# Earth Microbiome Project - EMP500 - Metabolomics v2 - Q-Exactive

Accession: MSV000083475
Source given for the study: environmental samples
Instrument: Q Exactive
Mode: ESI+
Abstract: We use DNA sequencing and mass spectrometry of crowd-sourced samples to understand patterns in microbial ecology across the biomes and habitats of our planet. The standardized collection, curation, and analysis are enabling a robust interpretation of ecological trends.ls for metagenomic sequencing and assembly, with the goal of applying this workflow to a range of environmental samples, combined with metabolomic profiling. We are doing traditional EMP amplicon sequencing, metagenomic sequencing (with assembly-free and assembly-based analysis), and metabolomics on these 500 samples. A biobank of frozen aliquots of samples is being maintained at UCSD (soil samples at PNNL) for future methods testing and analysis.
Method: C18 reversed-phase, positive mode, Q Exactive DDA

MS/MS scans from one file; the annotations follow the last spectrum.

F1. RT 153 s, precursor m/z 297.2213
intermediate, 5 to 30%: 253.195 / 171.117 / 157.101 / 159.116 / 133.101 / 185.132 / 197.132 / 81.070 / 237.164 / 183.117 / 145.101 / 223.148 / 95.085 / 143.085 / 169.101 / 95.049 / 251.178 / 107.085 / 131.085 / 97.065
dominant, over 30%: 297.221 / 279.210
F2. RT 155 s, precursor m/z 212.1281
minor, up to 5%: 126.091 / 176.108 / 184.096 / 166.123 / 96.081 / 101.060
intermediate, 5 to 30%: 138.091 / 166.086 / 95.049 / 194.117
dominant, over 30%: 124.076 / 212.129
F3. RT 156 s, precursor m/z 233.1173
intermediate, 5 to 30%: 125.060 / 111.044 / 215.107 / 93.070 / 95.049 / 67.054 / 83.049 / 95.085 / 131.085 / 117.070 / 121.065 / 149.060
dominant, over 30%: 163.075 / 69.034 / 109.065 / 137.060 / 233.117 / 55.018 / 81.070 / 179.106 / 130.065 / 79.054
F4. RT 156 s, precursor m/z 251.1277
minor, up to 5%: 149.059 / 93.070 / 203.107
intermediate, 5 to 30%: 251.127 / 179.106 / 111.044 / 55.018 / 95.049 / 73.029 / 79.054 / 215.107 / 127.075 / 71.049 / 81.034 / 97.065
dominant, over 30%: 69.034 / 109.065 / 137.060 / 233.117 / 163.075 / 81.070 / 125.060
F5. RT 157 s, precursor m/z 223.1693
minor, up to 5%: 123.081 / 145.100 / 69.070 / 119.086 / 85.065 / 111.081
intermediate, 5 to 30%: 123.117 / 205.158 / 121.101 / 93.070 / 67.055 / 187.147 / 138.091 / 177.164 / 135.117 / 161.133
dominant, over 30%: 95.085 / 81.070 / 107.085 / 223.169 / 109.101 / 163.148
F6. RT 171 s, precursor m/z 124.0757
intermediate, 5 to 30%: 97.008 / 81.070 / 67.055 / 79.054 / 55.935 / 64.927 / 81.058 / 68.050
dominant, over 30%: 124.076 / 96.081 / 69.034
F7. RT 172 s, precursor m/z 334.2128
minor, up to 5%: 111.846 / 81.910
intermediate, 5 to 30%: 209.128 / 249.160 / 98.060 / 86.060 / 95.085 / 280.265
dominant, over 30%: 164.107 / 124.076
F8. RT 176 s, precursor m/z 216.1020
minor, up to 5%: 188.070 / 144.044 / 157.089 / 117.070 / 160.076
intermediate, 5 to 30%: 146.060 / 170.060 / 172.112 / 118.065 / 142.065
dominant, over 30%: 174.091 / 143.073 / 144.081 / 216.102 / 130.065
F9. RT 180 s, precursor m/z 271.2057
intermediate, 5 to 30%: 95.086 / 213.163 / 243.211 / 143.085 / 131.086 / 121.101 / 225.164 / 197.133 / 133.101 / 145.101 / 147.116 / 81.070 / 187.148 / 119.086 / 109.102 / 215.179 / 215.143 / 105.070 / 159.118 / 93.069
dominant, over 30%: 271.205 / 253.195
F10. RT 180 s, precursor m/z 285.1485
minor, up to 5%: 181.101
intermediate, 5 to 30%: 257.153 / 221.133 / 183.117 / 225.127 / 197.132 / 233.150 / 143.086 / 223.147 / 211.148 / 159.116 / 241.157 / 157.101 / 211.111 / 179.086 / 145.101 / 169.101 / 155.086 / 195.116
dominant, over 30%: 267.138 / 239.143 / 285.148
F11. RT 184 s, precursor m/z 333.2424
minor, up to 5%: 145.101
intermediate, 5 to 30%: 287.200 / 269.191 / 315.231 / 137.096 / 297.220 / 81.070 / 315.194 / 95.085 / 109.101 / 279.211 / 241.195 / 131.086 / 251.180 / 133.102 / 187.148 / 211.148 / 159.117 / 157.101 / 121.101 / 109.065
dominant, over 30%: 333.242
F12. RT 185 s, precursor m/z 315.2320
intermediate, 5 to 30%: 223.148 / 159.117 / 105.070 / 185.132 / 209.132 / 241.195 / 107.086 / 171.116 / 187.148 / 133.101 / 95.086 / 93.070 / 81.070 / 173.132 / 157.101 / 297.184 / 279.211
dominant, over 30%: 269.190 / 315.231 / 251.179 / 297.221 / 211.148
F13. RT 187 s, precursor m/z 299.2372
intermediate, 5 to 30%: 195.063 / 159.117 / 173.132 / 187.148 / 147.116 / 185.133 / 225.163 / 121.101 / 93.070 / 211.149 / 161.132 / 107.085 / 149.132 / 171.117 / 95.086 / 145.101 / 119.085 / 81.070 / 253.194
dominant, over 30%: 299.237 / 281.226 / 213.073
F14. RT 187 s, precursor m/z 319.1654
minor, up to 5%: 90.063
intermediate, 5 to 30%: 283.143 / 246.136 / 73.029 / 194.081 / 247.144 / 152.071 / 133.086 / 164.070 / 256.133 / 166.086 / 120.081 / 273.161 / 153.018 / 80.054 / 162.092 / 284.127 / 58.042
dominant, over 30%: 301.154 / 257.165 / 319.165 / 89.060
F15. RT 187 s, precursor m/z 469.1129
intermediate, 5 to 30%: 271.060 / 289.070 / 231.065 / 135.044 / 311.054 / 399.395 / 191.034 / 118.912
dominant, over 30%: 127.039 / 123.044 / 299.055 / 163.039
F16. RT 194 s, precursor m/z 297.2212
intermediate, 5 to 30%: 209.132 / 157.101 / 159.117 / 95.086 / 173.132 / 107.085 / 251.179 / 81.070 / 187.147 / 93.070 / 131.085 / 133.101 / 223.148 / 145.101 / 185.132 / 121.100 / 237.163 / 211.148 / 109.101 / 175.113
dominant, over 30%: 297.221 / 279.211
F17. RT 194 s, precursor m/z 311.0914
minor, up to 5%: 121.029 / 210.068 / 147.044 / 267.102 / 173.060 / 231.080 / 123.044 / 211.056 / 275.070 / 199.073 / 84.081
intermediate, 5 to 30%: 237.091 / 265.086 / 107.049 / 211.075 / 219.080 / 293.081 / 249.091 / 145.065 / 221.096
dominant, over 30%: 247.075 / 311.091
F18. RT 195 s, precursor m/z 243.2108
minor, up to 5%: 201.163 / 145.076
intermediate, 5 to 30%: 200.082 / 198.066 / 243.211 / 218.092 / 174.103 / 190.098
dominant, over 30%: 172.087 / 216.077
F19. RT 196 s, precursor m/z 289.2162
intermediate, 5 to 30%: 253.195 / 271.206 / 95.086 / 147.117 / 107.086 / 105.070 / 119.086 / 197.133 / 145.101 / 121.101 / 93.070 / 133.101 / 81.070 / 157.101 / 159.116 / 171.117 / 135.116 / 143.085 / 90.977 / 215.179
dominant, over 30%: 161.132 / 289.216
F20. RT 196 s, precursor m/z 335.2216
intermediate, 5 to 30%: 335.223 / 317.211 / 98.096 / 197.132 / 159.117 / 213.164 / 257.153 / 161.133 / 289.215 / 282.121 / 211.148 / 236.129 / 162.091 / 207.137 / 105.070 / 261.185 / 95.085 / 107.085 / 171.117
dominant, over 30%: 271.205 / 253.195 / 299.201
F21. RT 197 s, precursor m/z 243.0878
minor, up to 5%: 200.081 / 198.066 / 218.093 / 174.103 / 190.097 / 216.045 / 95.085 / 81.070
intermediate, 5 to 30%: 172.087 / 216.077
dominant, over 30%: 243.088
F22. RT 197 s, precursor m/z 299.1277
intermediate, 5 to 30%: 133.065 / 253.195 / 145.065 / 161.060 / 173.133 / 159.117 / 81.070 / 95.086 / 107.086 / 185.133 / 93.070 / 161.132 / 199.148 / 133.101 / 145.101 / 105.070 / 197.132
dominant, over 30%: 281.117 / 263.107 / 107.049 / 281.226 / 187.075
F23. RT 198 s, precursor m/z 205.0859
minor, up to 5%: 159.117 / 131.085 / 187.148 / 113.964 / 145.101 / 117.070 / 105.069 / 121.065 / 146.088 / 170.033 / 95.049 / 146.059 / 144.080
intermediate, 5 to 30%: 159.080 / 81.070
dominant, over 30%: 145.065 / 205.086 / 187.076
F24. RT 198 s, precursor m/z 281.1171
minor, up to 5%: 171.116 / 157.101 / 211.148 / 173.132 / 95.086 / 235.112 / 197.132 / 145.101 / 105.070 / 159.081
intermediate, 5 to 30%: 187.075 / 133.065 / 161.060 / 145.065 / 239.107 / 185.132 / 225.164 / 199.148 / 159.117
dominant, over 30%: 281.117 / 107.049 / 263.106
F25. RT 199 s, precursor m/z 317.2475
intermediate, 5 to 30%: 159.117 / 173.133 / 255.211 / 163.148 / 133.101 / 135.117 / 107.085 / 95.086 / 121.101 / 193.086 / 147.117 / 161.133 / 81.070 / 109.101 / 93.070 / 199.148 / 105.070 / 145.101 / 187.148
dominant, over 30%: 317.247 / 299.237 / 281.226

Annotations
F1 (297.2213): Composition C21H29O+; not identified further.
Assigned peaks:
m/z 81.070 C6H9+
m/z 95.049 C6H7O+
m/z 95.085 C7H11+
m/z 97.065 C6H9O+
m/z 107.085 C8H11+
m/z 131.085 C10H11+
m/z 133.101 C10H13+
m/z 143.085 C11H11+
m/z 145.101 C11H13+
m/z 157.101 C12H13+
m/z 159.116 C12H15+
m/z 169.101 C13H13+
m/z 171.117 C13H15+
m/z 183.117 C14H15+
m/z 185.132 C14H17+
m/z 197.132 C15H17+
m/z 223.148 C17H19+ (loss of C4H10O)
m/z 237.164 C18H21+ (loss of C3H8O)
m/z 251.178 C19H23+ (loss of C2H6O)
m/z 253.195 C19H25+ (loss of C2H4O)
m/z 279.210 C21H27+ (loss of H2O)
m/z 297.221 precursor
F2 (212.1281): Composition C11H18NO3+; not identified further.
Assigned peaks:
m/z 95.049 C6H7O+
m/z 124.076 C7H10NO+ (loss of C4H8O2)
m/z 126.091 C7H12NO+ (loss of C4H6O2)
m/z 138.091 C8H12NO+ (loss of C3H6O2)
m/z 166.086 C9H12NO2+ (loss of C2H6O)
m/z 176.108 C11H14NO+ (loss of 2 H2O)
m/z 194.117 C11H16NO2+ (loss of H2O)
m/z 212.129 precursor
F3 (233.1173): Composition C14H17O3+; not identified further.
Assigned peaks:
m/z 55.018 C3H3O+
m/z 67.054 C5H7+
m/z 69.034 C4H5O+
m/z 79.054 C6H7+
m/z 81.070 C6H9+
m/z 83.049 C5H7O+
m/z 93.070 C7H9+
m/z 95.049 C6H7O+
m/z 95.085 C7H11+
m/z 109.065 C7H9O+
m/z 111.044 C6H7O2+
m/z 117.070 C9H9+
m/z 121.065 C8H9O+
m/z 125.060 C7H9O2+
m/z 131.085 C10H11+
m/z 137.060 C8H9O2+ (loss of C6H8O)
m/z 149.060 C9H9O2+ (loss of C5H8O)
m/z 163.075 C10H11O2+ (loss of C4H6O)
m/z 179.106 C11H15O2+ (loss of C3H2O)
m/z 215.107 C14H15O2+ (loss of H2O)
m/z 233.117 precursor
F4 (251.1277): Composition C14H19O4+; not identified further.
Assigned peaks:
m/z 55.018 C3H3O+
m/z 69.034 C4H5O+
m/z 71.049 C4H7O+
m/z 73.029 C3H5O2+
m/z 79.054 C6H7+
m/z 81.034 C5H5O+
m/z 81.070 C6H9+
m/z 93.070 C7H9+
m/z 95.049 C6H7O+
m/z 97.065 C6H9O+
m/z 109.065 C7H9O+
m/z 111.044 C6H7O2+
m/z 125.060 C7H9O2+
m/z 127.075 C7H11O2+
m/z 137.060 C8H9O2+
m/z 149.059 C9H9O2+
m/z 163.075 C10H11O2+ (loss of C4H8O2)
m/z 179.106 C11H15O2+ (loss of C3H4O2)
m/z 203.107 C13H15O2+ (loss of CH4O2)
m/z 215.107 C14H15O2+ (loss of 2 H2O)
m/z 233.117 C14H17O3+ (loss of H2O)
m/z 251.127 precursor
F5 (223.1693): Composition C14H23O2+; not identified further.
Assigned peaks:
m/z 67.055 C5H7+
m/z 81.070 C6H9+
m/z 93.070 C7H9+
m/z 95.085 C7H11+
m/z 107.085 C8H11+
m/z 109.101 C8H13+
m/z 123.117 C9H15+
m/z 135.117 C10H15+ (loss of C4H8O2)
m/z 161.133 C12H17+ (loss of C2H6O2)
m/z 163.148 C12H19+ (loss of C2H4O2)
m/z 177.164 C13H21+ (loss of CH2O2)
m/z 187.147 C14H19+ (loss of 2 H2O)
m/z 205.158 C14H21O+ (loss of H2O)
m/z 223.169 precursor
F6 (124.0757): Composition C7H10NO+; not identified further.
Assigned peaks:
m/z 67.055 C5H7+ (loss of C2H3NO)
m/z 68.050 C4H6N+ (loss of C3H4O)
m/z 69.034 C4H5O+ (loss of C3H5N)
m/z 79.054 C6H7+ (loss of CH3NO)
m/z 81.070 C6H9+ (loss of HNCO)
m/z 96.081 C6H10N+ (loss of CO)
m/z 124.076 precursor
F7 (334.2128): Ion C18H28N3O3+, likely [M+H]+ of C18H27N3O3; structure open.
Ranked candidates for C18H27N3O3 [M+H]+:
O=C1CCCN1C=CCC(CCN1CCCC1=O)N1CCCC1=O (in silico), p=7%
O=C1CCCN1C1CC(N2CCCC2=O)CC(N2CCCC2=O)C1 (in silico), p=3%
other, p=90%
Assigned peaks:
m/z 86.060 C4H8NO+
m/z 95.085 C7H11+
m/z 98.060 C5H8NO+
m/z 124.076 C7H10NO+
m/z 164.107 C10H14NO+
m/z 209.128 C11H17N2O2+
m/z 249.160 C14H21N2O2+ (loss of C4H7NO)
F8 (216.1020): Composition C13H14NO2+; not identified further.
Assigned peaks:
m/z 118.065 C8H8N+ (loss of C5H6O2)
m/z 130.065 C9H8N+ (loss of C4H6O2)
m/z 142.065 C10H8N+ (loss of C3H6O2)
m/z 143.073 C10H9N+•
m/z 144.081 C10H10N+ (loss of C3H4O2)
m/z 146.060 C9H8NO+ (loss of C4H6O)
m/z 170.060 C11H8NO+ (loss of C2H6O)
m/z 172.112 C12H14N+ (loss of CO2)
m/z 174.091 C11H12NO+ (loss of C2H2O)
m/z 188.070 C11H10NO2+ (loss of C2H4)
m/z 216.102 precursor
F9 (271.2057): Composition C19H27O+; not identified further.
Assigned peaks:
m/z 81.070 C6H9+
m/z 93.069 C7H9+
m/z 95.086 C7H11+
m/z 105.070 C8H9+
m/z 109.102 C8H13+
m/z 119.086 C9H11+
m/z 131.086 C10H11+
m/z 133.101 C10H13+
m/z 143.085 C11H11+
m/z 145.101 C11H13+
m/z 147.116 C11H15+
m/z 187.148 C14H19+ (loss of C5H8O)
m/z 197.133 C15H17+ (loss of C4H10O)
m/z 213.163 C16H21+ (loss of C3H6O)
m/z 215.143 C15H19O+ (loss of C4H8)
m/z 215.179 C16H23+ (loss of C3H4O)
m/z 225.164 C17H21+ (loss of C2H6O)
m/z 243.211 C18H27+ (loss of CO)
m/z 253.195 C19H25+ (loss of H2O)
m/z 271.205 precursor
F10 (285.1485): Composition C18H21O3+; not identified further.
Assigned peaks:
m/z 143.086 C11H11+
m/z 145.101 C11H13+
m/z 155.086 C12H11+
m/z 157.101 C12H13+
m/z 159.116 C12H15+
m/z 169.101 C13H13+
m/z 179.086 C14H11+
m/z 181.101 C14H13+
m/z 183.117 C14H15+
m/z 195.116 C15H15+ (loss of C3H6O3)
m/z 197.132 C15H17+ (loss of C3H4O3)
m/z 211.111 C15H15O+ (loss of C3H6O2)
m/z 211.148 C16H19+ (loss of C2H2O3)
m/z 221.133 C17H17+ (loss of CH2O2 + H2O)
m/z 223.147 C17H19+ (loss of CH2O3)
m/z 225.127 C16H17O+ (loss of C2H4O2)
m/z 239.143 C17H19O+ (loss of CH2O2)
m/z 257.153 C17H21O2+ (loss of CO)
m/z 267.138 C18H19O2+ (loss of H2O)
m/z 285.148 precursor
F11 (333.2424): Composition C21H33O3+; not identified further.
Assigned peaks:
m/z 81.070 C6H9+
m/z 95.085 C7H11+
m/z 109.065 C7H9O+
m/z 109.101 C8H13+
m/z 131.086 C10H11+
m/z 133.102 C10H13+
m/z 137.096 C9H13O+
m/z 145.101 C11H13+
m/z 157.101 C12H13+
m/z 159.117 C12H15+
m/z 187.148 C14H19+
m/z 241.195 C18H25+ (loss of C3H8O3)
m/z 251.180 C19H23+ (loss of C2H10O3)
m/z 269.191 C19H25O+ (loss of C2H8O2)
m/z 279.211 C21H27+ (loss of 3 H2O)
m/z 287.200 C19H27O2+ (loss of C2H6O)
m/z 297.220 C21H29O+ (loss of 2 H2O)
m/z 315.231 C21H31O2+ (loss of H2O)
m/z 333.242 precursor
F12 (315.2320): Composition C21H31O2+; not identified further. May be an in-source fragment of F11.
Assigned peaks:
m/z 81.070 C6H9+
m/z 93.070 C7H9+
m/z 95.086 C7H11+
m/z 105.070 C8H9+
m/z 107.086 C8H11+
m/z 133.101 C10H13+
m/z 157.101 C12H13+
m/z 159.117 C12H15+
m/z 171.116 C13H15+
m/z 173.132 C13H17+
m/z 185.132 C14H17+
m/z 187.148 C14H19+
m/z 211.148 C16H19+
m/z 241.195 C18H25+ (loss of C3H6O2)
m/z 251.179 C19H23+ (loss of C2H8O2)
m/z 269.190 C19H25O+ (loss of C2H6O)
m/z 279.211 C21H27+ (loss of 2 H2O)
m/z 297.221 C21H29O+ (loss of H2O)
m/z 315.231 precursor
F13 (299.2372): Composition C21H31O+; not identified further. Class: Steroids and steroid derivatives.
Ranked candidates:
5beta-pregnan-3,20-dione, CC(=O)C1CCC2C3CCC4CC(=O)CCC4(C)C3CCC12C as [M+H-H2O]+, p=43%
CC(=O)C1CCC2C3C=CC4=CCCCC4(C)C3CCC12C as [M+H]+, p=11%
other, p=46%
Assigned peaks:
m/z 81.070 C6H9+
m/z 93.070 C7H9+
m/z 95.086 C7H11+
m/z 107.085 C8H11+
m/z 119.085 C9H11+
m/z 145.101 C11H13+
m/z 147.116 C11H15+
m/z 149.132 C11H17+
m/z 159.117 C12H15+
m/z 161.132 C12H17+
m/z 171.117 C13H15+
m/z 173.132 C13H17+
m/z 185.133 C14H17+
m/z 187.148 C14H19+
m/z 211.149 C16H19+ (loss of C5H12O)
m/z 225.163 C17H21+ (loss of C4H10O)
m/z 253.194 C19H25+ (loss of C2H6O)
m/z 281.226 C21H29+ (loss of H2O)
m/z 299.237 precursor
F14 (319.1654): Ion formula probably C17H23N2O4+.
Assigned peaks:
m/z 73.029 C3H5O2+
m/z 120.081 C8H10N+
m/z 152.071 C8H10NO2+
m/z 153.018 C7H5O4+
m/z 162.092 C10H12NO+
m/z 164.070 C9H10NO2+
m/z 166.086 C9H12NO2+
m/z 194.081 C10H12NO3+
m/z 246.136 C14H18N2O2+•
m/z 247.144 C14H19N2O2+ (loss of C3H4O2)
m/z 256.133 C16H18NO2+ (loss of CH5NO2)
m/z 257.165 C16H21N2O+ (loss of CH2O3)
m/z 283.143 C17H19N2O2+ (loss of 2 H2O)
m/z 284.127 C17H18NO3+ (loss of H2O + NH3)
m/z 301.154 C17H21N2O3+ (loss of H2O)
m/z 319.165 precursor
F15 (469.1129): Composition C24H21O10+; not identified further.
Assigned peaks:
m/z 123.044 C7H7O2+
m/z 127.039 C6H7O3+
m/z 135.044 C8H7O2+
m/z 163.039 C9H7O3+
m/z 191.034 C10H7O4+
m/z 231.065 C13H11O4+
m/z 271.060 C15H11O5+
m/z 289.070 C15H13O6+
m/z 299.055 C16H11O6+
F16 (297.2212): Composition C21H29O+; not identified further.
Ranked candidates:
C=C1C(=CC=C2CCCC3(C)C(CC)=CCC23)CC(O)CC1O as [M+H-H2O]+, p=10%
CC(O)C1CCC2C3=CC=C4CC(O)CC(O)C4(C)C3CCC21C as [M+H-2H2O]+, p=8%
16-Dehydropregnenolone, CC(=O)C1=CCC2C3CC=C4CC(O)CCC4(C)C3CCC12C as [M+H-H2O]+, p=5%
other, p=77%
Assigned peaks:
m/z 81.070 C6H9+
m/z 93.070 C7H9+
m/z 95.086 C7H11+
m/z 107.085 C8H11+
m/z 109.101 C8H13+
m/z 131.085 C10H11+
m/z 133.101 C10H13+
m/z 145.101 C11H13+
m/z 157.101 C12H13+
m/z 159.117 C12H15+
m/z 173.132 C13H17+
m/z 185.132 C14H17+
m/z 187.147 C14H19+
m/z 209.132 C16H17+ (loss of C5H12O)
m/z 211.148 C16H19+ (loss of C5H10O)
m/z 223.148 C17H19+ (loss of C4H10O)
m/z 237.163 C18H21+ (loss of C3H8O)
m/z 251.179 C19H23+ (loss of C2H6O)
m/z 279.211 C21H27+ (loss of H2O)
m/z 297.221 precursor
F17 (311.0914): Composition C18H15O5+; not identified further.
Assigned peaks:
m/z 107.049 C7H7O+
m/z 121.029 C7H5O2+
m/z 145.065 C10H9O+
m/z 211.075 C14H11O2+
m/z 219.080 C16H11O+ (loss of C2H4O4)
m/z 221.096 C16H13O+ (loss of C2H2O4)
m/z 237.091 C16H13O2+ (loss of C2H2O3)
m/z 247.075 C17H11O2+ (loss of CH2O2 + H2O)
m/z 249.091 C17H13O2+ (loss of CH2O3)
m/z 265.086 C17H13O3+ (loss of CH2O2)
m/z 293.081 C18H13O4+ (loss of H2O)
m/z 311.091 precursor
F18 (243.2108): Not annotated.
F19 (289.2162): Composition C19H29O2+; not identified further.
Assigned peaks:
m/z 81.070 C6H9+
m/z 93.070 C7H9+
m/z 95.086 C7H11+
m/z 105.070 C8H9+
m/z 107.086 C8H11+
m/z 119.086 C9H11+
m/z 133.101 C10H13+
m/z 135.116 C10H15+
m/z 143.085 C11H11+
m/z 145.101 C11H13+
m/z 147.117 C11H15+
m/z 157.101 C12H13+
m/z 159.116 C12H15+
m/z 161.132 C12H17+
m/z 171.117 C13H15+
m/z 215.179 C16H23+ (loss of C3H6O2)
m/z 253.195 C19H25+ (loss of 2 H2O)
m/z 271.206 C19H27O+ (loss of H2O)
m/z 289.216 precursor
F20 (335.2216): Composition C20H31O4+; not identified further.
Assigned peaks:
m/z 95.085 C7H11+
m/z 105.070 C8H9+
m/z 107.085 C8H11+
m/z 159.117 C12H15+
m/z 161.133 C12H17+
m/z 171.117 C13H15+
m/z 207.137 C13H19O2+
m/z 213.164 C16H21+
m/z 253.195 C19H25+ (loss of CH6O4)
m/z 257.153 C17H21O2+ (loss of C3H10O2)
m/z 261.185 C17H25O2+ (loss of C3H6O2)
m/z 271.205 C19H27O+ (loss of CH2O2 + H2O)
m/z 299.201 C20H27O2+ (loss of 2 H2O)
m/z 317.211 C20H29O3+ (loss of H2O)
m/z 335.223 precursor
F21 (243.0878): [M+H]+, C12H10N4O2, Cc1cc2nc3[nH]c(=O)[nH]c(=O)c3nc2cc1C, lumichrome [level 2].
Assigned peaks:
m/z 172.087 C10H10N3+ (loss of C2HNO2)
m/z 198.066 C11H8N3O+ (loss of CH3NO)
m/z 200.081 C11H10N3O+ (loss of HNCO)
m/z 216.077 C11H10N3O2+ (loss of HCN)
m/z 243.088 precursor
F22 (299.1277): Composition C18H19O4+; not identified further.
Assigned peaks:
m/z 81.070 C6H9+
m/z 93.070 C7H9+
m/z 95.086 C7H11+
m/z 105.070 C8H9+
m/z 107.049 C7H7O+
m/z 107.086 C8H11+
m/z 133.065 C9H9O+
m/z 133.101 C10H13+
m/z 145.065 C10H9O+
m/z 145.101 C11H13+
m/z 159.117 C12H15+
m/z 161.060 C10H9O2+
m/z 185.133 C14H17+
m/z 187.075 C12H11O2+
m/z 197.132 C15H17+
m/z 199.148 C15H19+ (loss of C3O4)
m/z 263.107 C18H15O2+ (loss of 2 H2O)
m/z 281.117 C18H17O3+ (loss of H2O)
F23 (205.0859): Composition C12H13O3+; not identified further.
Assigned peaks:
m/z 81.070 C6H9+
m/z 131.085 C10H11+ (loss of C2H2O3)
m/z 145.065 C10H9O+ (loss of C2H4O2)
m/z 159.080 C11H11O+ (loss of CH2O2)
m/z 187.076 C12H11O2+ (loss of H2O)
m/z 205.086 precursor
F24 (281.1171): Composition C18H17O3+; not identified further.
Assigned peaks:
m/z 95.086 C7H11+
m/z 107.049 C7H7O+
m/z 133.065 C9H9O+
m/z 145.065 C10H9O+
m/z 157.101 C12H13+
m/z 161.060 C10H9O2+
m/z 187.075 C12H11O2+ (loss of C6H6O)
m/z 235.112 C17H15O+ (loss of CH2O2)
m/z 239.107 C16H15O2+ (loss of C2H2O)
m/z 263.106 C18H15O2+ (loss of H2O)
m/z 281.117 precursor
F25 (317.2475): Ion C21H33O2+, likely [M+H]+ of C21H32O2; structure open. Class: Steroids and steroid derivatives.
Ranked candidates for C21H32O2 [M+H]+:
5beta-pregnan-3,20-dione, CC(=O)C1CCC2C3CCC4CC(=O)CCC4(C)C3CCC12C, p=21%
CC1OCC23CCC4C(CC=C5CC(O)CCC54C)C2CCC13, p=4%
CC(=O)C1CCC2C3CC=C4CC(O)CC(C)C4C3CCC12C, p=3%
CC(=O)C1CCC2(C)C(CCC3C4CCC(=O)C4(C)CCC32)C1, p=3%
other, p=69%
Assigned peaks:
m/z 81.070 C6H9+
m/z 93.070 C7H9+
m/z 95.086 C7H11+
m/z 105.070 C8H9+
m/z 107.085 C8H11+
m/z 109.101 C8H13+
m/z 133.101 C10H13+
m/z 135.117 C10H15+
m/z 145.101 C11H13+
m/z 147.117 C11H15+
m/z 159.117 C12H15+
m/z 161.133 C12H17+
m/z 163.148 C12H19+
m/z 173.133 C13H17+
m/z 187.148 C14H19+
m/z 199.148 C15H19+
m/z 255.211 C19H27+ (loss of C2H6O2)
m/z 281.226 C21H29+ (loss of 2 H2O)
m/z 299.237 C21H31O+ (loss of H2O)
m/z 317.247 precursor
